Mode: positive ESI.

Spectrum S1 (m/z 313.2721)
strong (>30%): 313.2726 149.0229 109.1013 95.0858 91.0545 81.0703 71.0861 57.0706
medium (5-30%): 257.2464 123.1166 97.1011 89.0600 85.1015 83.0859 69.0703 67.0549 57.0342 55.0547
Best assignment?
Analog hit: MG 14:0 | [M+H-H2O]+ | delta +28.0313 | +C2H4. 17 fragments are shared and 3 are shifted. Ion formula C19H37O3+. The scaffold is a hypothesis. It comes off at 11.4 min.
Fragment ions: 313.2726 C19H37O3+ (precursor); 257.2464 C16H33O2+ (C3H4O lost); 123.1166 C9H15+ (C10H22O3 lost); 109.1013 C8H13+; 97.1011 C7H13+; 95.0858 C7H11+; 85.1015 C6H13+; 83.0859 C6H11+; 81.0703 C6H9+; 71.0861 C5H11+; 69.0703 C5H9+; 67.0549 C5H7+; 57.0706 C4H9+; 57.0342 C3H5O+; 55.0547 C4H7+

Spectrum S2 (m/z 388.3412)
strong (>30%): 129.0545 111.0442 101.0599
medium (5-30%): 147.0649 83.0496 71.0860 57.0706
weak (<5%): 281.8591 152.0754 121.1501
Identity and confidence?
The ion is C22H46NO4+. Likely class: Fatty Acyls. It comes off at 12.5 min.
Fragment ions: 147.0649 C6H11O4+; 129.0545 C6H9O3+; 111.0442 C6H7O2+; 101.0599 C5H9O2+; 83.0496 C5H7O+; 71.0860 C5H11+; 57.0706 C4H9+

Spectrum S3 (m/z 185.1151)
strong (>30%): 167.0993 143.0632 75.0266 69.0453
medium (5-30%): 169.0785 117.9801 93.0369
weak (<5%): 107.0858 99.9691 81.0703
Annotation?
Unassigned. It comes off at 10.3 min.

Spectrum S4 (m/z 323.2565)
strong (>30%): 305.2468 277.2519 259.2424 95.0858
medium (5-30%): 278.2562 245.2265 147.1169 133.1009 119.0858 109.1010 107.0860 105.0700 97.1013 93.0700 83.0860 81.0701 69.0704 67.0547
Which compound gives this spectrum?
Level 3: related to the [M+H]+ ion of 3,4-Dimethyl-5-pentyl-2-furanpropanoic acid, CCCCCc1oc(CCC(=O)O)c(C)c1C, with +C6H12 (+84.0939 Da). 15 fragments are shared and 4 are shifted. Likely C20H34O3, observed as [M+H]+. The link is tentative. It comes off at 11.3 min.
Fragment ions: 305.2468 C20H33O2+ (H2O lost); 277.2519 C19H33O+ (CH2O2 lost); 259.2424 C19H31+ (CH2O2 + H2O lost); 147.1169 C11H15+ (C9H20O3 lost); 133.1009 C10H13+ (C10H22O3 lost); 119.0858 C9H11+; 109.1010 C8H13+; 107.0860 C8H11+; 105.0700 C8H9+; 95.0858 C7H11+; 93.0700 C7H9+; 81.0701 C6H9+; 69.0704 C5H9+; 67.0547 C5H7+

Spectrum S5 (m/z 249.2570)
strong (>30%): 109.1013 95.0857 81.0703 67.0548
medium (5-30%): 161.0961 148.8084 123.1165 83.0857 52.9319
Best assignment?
The ion is C18H33+. It comes off at 12.2 min.
Fragment ions: 123.1165 C9H15+ (C9H18 lost); 109.1013 C8H13+ (C10H20 lost); 95.0857 C7H11+ (C11H22 lost); 83.0857 C6H11+ (C12H22 lost); 81.0703 C6H9+ (C12H24 lost); 67.0548 C5H7+ (C13H26 lost)

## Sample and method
The study covers: Bacteria, Fungi
Acquired on: Q Exactive Plus
Setting: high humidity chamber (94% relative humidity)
Material: building material coupon swab
Study: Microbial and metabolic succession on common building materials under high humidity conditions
